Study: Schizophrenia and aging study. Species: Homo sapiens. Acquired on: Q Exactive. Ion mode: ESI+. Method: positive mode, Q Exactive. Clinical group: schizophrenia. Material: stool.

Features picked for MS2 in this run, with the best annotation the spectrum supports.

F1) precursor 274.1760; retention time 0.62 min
strong (>30%): 86.0965 [C5H12N+ loss of C7H12N2O4] 157.1336 [C8H17N2O+ loss of C4H7NO3]
medium (5-30%): 70.0654 [C4H8N+] 72.0811 [C4H10N+] 84.0808 [C5H10N+ loss of C7H14N2O4] 113.0822 129.1024 [C6H13N2O+ loss of C6H11NO3] 132.1019 [C6H14NO2+ loss of C6H10N2O2] 158.1367 185.1288 [C9H17N2O2+ loss of C3H7NO2]
Ion C12H24N3O4+, likely [M+H]+ of C12H23N3O4; structure open.
Structure candidates for C12H23N3O4 [M+H]+, most likely first: 0.17 Ala-Leu-Ala, CC(C)CC(NC(=O)C(C)N)C(=O)NC(C)C(=O)O; 0.10 Ala-Ile-Ala, CCC(C)C(NC(=O)C(C)N)C(=O)NC(C)C(=O)O; 0.07 Ala-Ala-Ile, CCC(C)C(NC(=O)C(C)NC(=O)C(C)N)C(=O)O; 0.04 Leu-Ala-Ala, CC(C)CC(N)C(=O)NC(C)C(=O)NC(C)C(=O)O; 0.62 none of these

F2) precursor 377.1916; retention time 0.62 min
strong (>30%): 116.0708 [C5H10NO2+] 150.0915 [C9H12NO+] 216.1230 [C10H18NO4+ loss of C6H11NO4] 293.1494 [C15H21N2O4+ loss of CH8O4] 341.1704 [C16H25N2O6+ loss of 2 H2O]
medium (5-30%): 84.0808 [C5H10N+] 128.0707 [C6H10NO2+] 198.1129 [C10H16NO3+ loss of C6H13NO5] 215.1384 [C10H19N2O3+ loss of C6H10O5] 359.1809 [C16H27N2O7+ loss of H2O]
Ion C16H29N2O8+, likely [M+H]+ of C16H28N2O8; structure open. Class: Carboxylic acids and derivatives.
Structure candidates for C16H28N2O8 [M+H]+, most likely first: 0.09 CC(C)C(NCC(=O)C(O)C(O)C(O)CO)C(=O)N1CCCC1C(=O)O (in silico); 0.05 CC(C)C(NCC1(O)OC(CO)C(O)C1O)C(=O)N1CCCC1C(=O)O (in silico); 0.86 none of these

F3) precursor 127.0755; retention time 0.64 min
strong (>30%): 81.0700 [C6H9+ loss of CH2O2] 85.0285 [C4H5O2+ loss of C3H6] 100.0243 127.0756 [C7H11O2+ precursor]
medium (5-30%): 71.0494 [C4H7O+ loss of C3H4O] 79.0544 [C6H7+ loss of CH4O2] 81.0336 [C5H5O+ loss of C2H6O] 84.9598 85.0648 [C5H9O+ loss of C2H2O] 105.0034
The ion is C7H11O2+.

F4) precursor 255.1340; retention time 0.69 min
strong (>30%): 84.0809 [C5H10N+ loss of C7H9NO4] 127.0391 [C6H7O3+ loss of C6H12N2O] 130.0866 [C6H12NO2+ loss of C6H7NO2] 191.1183 [C11H15N2O+ loss of CH2O2 + H2O] 227.1389 [C11H19N2O3+ loss of CO] 255.1333 [C12H19N2O4+ precursor]
medium (5-30%): 146.0602 [C9H8NO+ loss of C3H11NO3] 148.1123 [C10H14N+ loss of C2H5NO4] 164.1071 [C10H14NO+ loss of C2H5NO3] 210.0990
The ion is C12H19N2O4+.

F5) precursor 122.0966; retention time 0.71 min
strong (>30%): 105.0699 [C8H9+ loss of NH3] 122.0965 [C8H12N+ precursor]
medium (5-30%): 79.0180 79.0543 [C6H7+ loss of C2H5N] 88.0231 94.0650 [C6H8N+ loss of C2H4] 106.0732 107.0730
weak (<5%): 95.0491 100.0244
The ion is C8H12N+.

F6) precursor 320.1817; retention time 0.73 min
strong (>30%): 86.0964 [C5H12N+] 116.0707 [C5H10NO2+] 132.1022 [C6H14NO2+ loss of C7H12N2O4] 143.0817 [C6H11N2O2+ loss of C7H15NO4] 161.0920 [C6H13N2O3+ loss of C7H13NO3] 189.0872 [C7H13N2O4+ loss of C6H13NO2]
medium (5-30%): 74.0602 [C3H8NO+] 98.0600 [C5H8NO+] 267.1336 [C13H19N2O4+ loss of 2 H2O + NH3] 302.1707 [C13H24N3O5+ loss of H2O]
Ion C13H26N3O6+, likely [M+H]+ of C13H25N3O6; structure open.
Structure candidates for C13H25N3O6 [M+H]+, most likely first: 0.11 Ser-Thr-Ile, CCC(C)C(NC(=O)C(NC(=O)C(N)CO)C(C)O)C(=O)O; 0.09 Ser-Thr-Leu, CC(C)CC(NC(=O)C(NC(=O)C(N)CO)C(C)O)C(=O)O; 0.80 none of these

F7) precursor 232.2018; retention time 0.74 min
strong (>30%): 86.0965 [C5H12N+ loss of C6H14N2O2] 128.1071 [C7H14NO+ loss of C4H12N2O] 145.1337 [C7H17N2O+ loss of C4H9NO] 187.1443 [C9H19N2O2+ loss of C2H7N]
medium (5-30%): 87.0998 188.1478
weak (<5%): 129.1104 131.1181 146.1368 169.1336 [C9H17N2O+ loss of C2H9NO]
Ion C11H26N3O2+, likely [M+NH4]+ of C11H22N2O2; structure open.

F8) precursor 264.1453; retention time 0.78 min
strong (>30%): 86.0964 [C5H12N+ loss of C7H6N4O2] 122.0714 [C6H8N3+ loss of C6H10N2O2] 152.0706 [C8H10NO2+ loss of C4H8N4] 264.1455 [C12H18N5O2+ precursor]
medium (5-30%): 72.0811 [C4H10N+ loss of C8H8N4O2] 84.0808 [C5H10N+ loss of C7H8N4O2] 113.0823 [C4H9N4+ loss of C8H9NO2] 144.0477 219.0872 [C10H11N4O2+ loss of C2H7N] 220.1075 [C11H14N3O2+ loss of CH4N2]
Precursor ion composition C12H18N5O2+; no structure assigned.

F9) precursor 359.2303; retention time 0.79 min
strong (>30%): 72.0810 [C4H10N+] 86.0965 [C5H12N+] 185.1651 [C10H21N2O+ loss of C6H10N2O4]
medium (5-30%): 70.0654 [C4H8N+] 132.1019 [C6H14NO2+] 133.0609 [C4H9N2O3+] 148.0606 [C5H10NO4+] 199.1809 [C11H23N2O+ loss of C5H8N2O4] 213.1602 [C11H21N2O2+ loss of C5H10N2O3] 281.0615
Ion C16H31N4O5+, likely [M+H]+ of C16H30N4O5; structure open.

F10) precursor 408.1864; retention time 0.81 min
strong (>30%): 167.0704 [C9H11O3+]
medium (5-30%): 70.0655 74.0604 86.0965 120.0809 168.0737 193.0865 [C11H13O3+] 211.0967 [C11H15O4+ loss of C6H15NO6] 229.1071 [C11H17O5+ loss of C6H13NO5] 325.1405
Ion C17H30NO10+, likely [M+NH4]+ of C17H26O10; structure open.
Structure candidates for C17H26O10 [M+NH4]+, most likely first: 0.52 COc1cc(CC(O)CO)cc(OC)c1OC1OC(CO)C(O)C(O)C1O; 0.10 Todatriol glucoside, COc1cc(CC(O)COC2OC(CO)C(O)C(O)C2O)cc(O)c1OC; 0.06 COc1cc(CC(O)COC2OC(CO)C(O)C(O)C2O)cc(OC)c1O; 0.32 none of these

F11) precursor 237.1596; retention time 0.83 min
strong (>30%): 72.0810 [C4H10N+ loss of C9H11NO2] 149.0598 [C9H9O2+ loss of C4H12N2] 220.1331 [C13H18NO2+ loss of NH3] 237.1596 [C13H21N2O2+ precursor]
medium (5-30%): 121.0650 [C8H9O+ loss of C5H12N2O] 148.1122 [C10H14N+ loss of C3H7NO2] 175.1231 [C11H15N2+ loss of C2H6O2] 193.1339 [C11H17N2O+ loss of C2H4O] 221.1366
weak (<5%): 150.0629
Ion C13H21N2O2+, likely [M+H]+ of C13H20N2O2; structure open.
Structure candidates for C13H20N2O2 [M+H]+, most likely first: 0.25 N-(4-aminobutyl)-3-(4-hydroxyphenyl)propanimidic acid, NCCCCNC(=O)CCc1ccc(O)cc1; 0.10 NCCCCNC(=O)CCc1cccc(O)c1 (in silico); 0.08 N-(4-aminobutyl)-3-(2-hydroxyphenyl)propanamide, NCCCCNC(=O)CCc1ccccc1O; 0.57 none of these

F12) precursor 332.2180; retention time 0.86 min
strong (>30%): 72.0810 [C4H10N+] 86.0965 [C5H12N+] 185.1651 [C10H21N2O+ loss of C5H9NO4]
medium (5-30%): 70.0654 [C4H8N+] 84.0809 [C5H10N+] 105.0700 [C8H9+] 130.0864 [C6H12NO2+] 149.0599 [C9H9O2+ loss of C6H21N3O3] 186.1686 213.1597 [C11H21N2O2+ loss of C4H9NO3]
Ion C15H30N3O5+, likely [M+H]+ of C15H29N3O5; structure open.
Structure candidates for C15H29N3O5 [M+H]+, most likely first: 0.09 Leu-Val-Thr, CC(C)CC(N)C(=O)NC(C(=O)NC(C(=O)O)C(C)O)C(C)C; 0.03 Ile-Val-Thr, CCC(C)C(N)C(=O)NC(C(=O)NC(C(=O)O)C(C)O)C(C)C; 0.88 none of these

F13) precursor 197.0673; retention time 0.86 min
strong (>30%): 140.0457 [C5H6N3O2+ loss of C2H3NO] 197.0673 [C7H9N4O3+ precursor]
medium (5-30%): 84.0808 158.0560 [C5H8N3O3+ loss of C2HN]
weak (<5%): 113.0823 [C4H9N4+ loss of C3O3] 126.1027 141.0491 158.0028 174.9849 179.1179
Ion C7H9N4O3+, likely [M+H]+ of C7H8N4O3; structure open.
Structure candidates for C7H8N4O3 [M+H]+, most likely first: 0.19 1,7-dimethyluric acid, Cn1c(=O)[nH]c2[nH]c(=O)n(C)c2c1=O; 0.81 none of these

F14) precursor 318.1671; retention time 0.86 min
strong (>30%): 86.0965 [C5H12N+] 132.1021 [C6H14NO2+ loss of C7H10N2O4] 141.0661 [C6H9N2O2+ loss of C7H15NO4] 159.0764 [C6H11N2O3+ loss of C7H13NO3] 173.1287 [C8H17N2O2+ loss of C5H7NO4] 187.0716 [C7H11N2O4+ loss of C6H13NO2]
medium (5-30%): 84.0445 [C4H6NO+] 102.0550 [C4H8NO2+] 116.0707 [C5H10NO2+] 201.1238 [C9H17N2O3+ loss of C4H7NO3]
Ion C13H24N3O6+, likely [M+H]+ of C13H23N3O6; structure open.
Structure candidates for C13H23N3O6 [M+H]+, most likely first: 0.09 Glu-Gly-Ile, CCC(C)C(NC(=O)CNC(=O)C(N)CCC(=O)O)C(=O)O; 0.04 Glu-Gly-Leu, CC(C)CC(NC(=O)CNC(=O)C(N)CCC(=O)O)C(=O)O; 0.04 Gly-Glu-Ile, CCC(C)C(NC(=O)C(CCC(=O)O)NC(=O)CN)C(=O)O; 0.03 Gly-Glu-Leu, CC(C)CC(NC(=O)C(CCC(=O)O)NC(=O)CN)C(=O)O; 0.80 none of these

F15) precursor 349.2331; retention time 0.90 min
strong (>30%): 84.0808 [C5H10N+] 168.1384 [C10H18NO+ loss of C6H15NO5] 265.1909 [C15H25N2O2+ loss of CH8O4]
medium (5-30%): 86.0966 [C5H12N+] 116.0706 [C5H10NO2+] 189.0876 [C7H13N2O4+ loss of C9H20O2] 266.1943 295.2013 [C16H27N2O3+ loss of 3 H2O] 331.2229 [C16H31N2O5+ loss of H2O] 349.2334 [C16H33N2O6+ precursor]
Ion C16H33N2O6+, likely [M+H]+ of C16H32N2O6; structure open.

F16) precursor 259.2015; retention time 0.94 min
strong (>30%): 72.0810 [C4H10N+ loss of C9H17NO3] 128.0708 [C6H10NO2+ loss of C7H17NO]
medium (5-30%): 86.0965 [C5H12N+ loss of C8H15NO3] 95.0604 [C5H7N2+ loss of C8H20O3] 132.1021 [C6H14NO2+ loss of C7H13NO] 143.1069 [C8H15O2+ loss of C5H12N2O] 242.1750 [C13H24NO3+ loss of NH3] 259.2016 [C13H27N2O3+ precursor]
weak (<5%): 84.0809 [C5H10N+ loss of C8H17NO3] 112.0869
Ion C13H27N2O3+, likely [M+H]+ of C13H26N2O3; structure open.
Structure candidates for C13H26N2O3 [M+H]+, most likely first: 0.15 NCCCCNC(=O)CCCCCCCC(=O)O (in silico); 0.85 none of these

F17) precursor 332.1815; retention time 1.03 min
strong (>30%): 86.0965 [C5H12N+] 132.1021 [C6H14NO2+] 173.0924 [C7H13N2O3+ loss of C7H13NO3]
medium (5-30%): 72.0810 [C4H10N+] 102.0550 [C4H8NO2+] 130.0866 [C6H12NO2+] 155.0817 [C7H11N2O2+ loss of C7H15NO4] 159.0918 [C10H11N2+ loss of C4H15NO6] 199.1812 [C11H23N2O+ loss of C3H3NO5] 201.0871 [C8H13N2O4+ loss of C6H13NO2]
Ion C14H26N3O6+, likely [M+H]+ of C14H25N3O6; structure open.

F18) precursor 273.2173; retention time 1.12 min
strong (>30%): 84.0808 [C5H10N+ loss of C9H19NO3] 86.0965 [C5H12N+ loss of C9H17NO3] 142.0864 [C7H12NO2+ loss of C7H17NO]
medium (5-30%): 72.0810 [C4H10N+] 87.0997 98.0965 [C6H12N+ loss of C8H17NO3] 103.1230 [C5H15N2+ loss of C9H14O3] 159.1128 [C7H15N2O2+ loss of C7H14O] 255.2065 [C14H27N2O2+ loss of H2O] 273.2171 [C14H29N2O3+ precursor]
Ion C14H29N2O3+, likely [M+H]+ of C14H28N2O3; structure open.

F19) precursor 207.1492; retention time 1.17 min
strong (>30%): 184.9697 190.1227 [C12H16NO+ loss of NH3]
medium (5-30%): 72.0810 [C4H10N+ loss of C8H9NO] 84.9597 120.0809 [C8H10N+ loss of C4H9NO] 147.1168 [C11H15+ loss of CH4N2O] 156.9745 191.1261 202.9805 207.1495 [C12H19N2O+ precursor]
Ion C12H19N2O+, likely [M+H]+ of C12H18N2O; structure open.
Structure candidates for C12H18N2O [M+H]+, most likely first: 0.22 N-(4-aminobutyl)-2-phenylacetamide, NCCCCNC(=O)Cc1ccccc1 (in silico); 0.78 none of these

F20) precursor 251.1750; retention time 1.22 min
strong (>30%): 86.0965 [C5H12N+ loss of C9H11NO2] 251.1751 [C14H23N2O2+ precursor]
medium (5-30%): 69.0701 [C5H9+ loss of C9H14N2O2] 70.0654 [C4H8N+ loss of C10H15NO2] 72.0810 [C4H10N+ loss of C10H13NO2] 84.0809 [C5H10N+ loss of C9H13NO2] 91.8887 103.1231 [C5H15N2+ loss of C9H8O2] 149.0597 [C9H9O2+ loss of C5H14N2] 234.1483 [C14H20NO2+ loss of NH3]
Ion C14H23N2O2+, likely [M+H]+ of C14H22N2O2; structure open.
Structure candidates for C14H22N2O2 [M+H]+, most likely first: 0.14 NCCCCCNC(=O)CCc1ccccc1O (in silico); 0.07 NCCCCCNC(=O)CCc1ccc(O)cc1 (in silico); 0.79 none of these
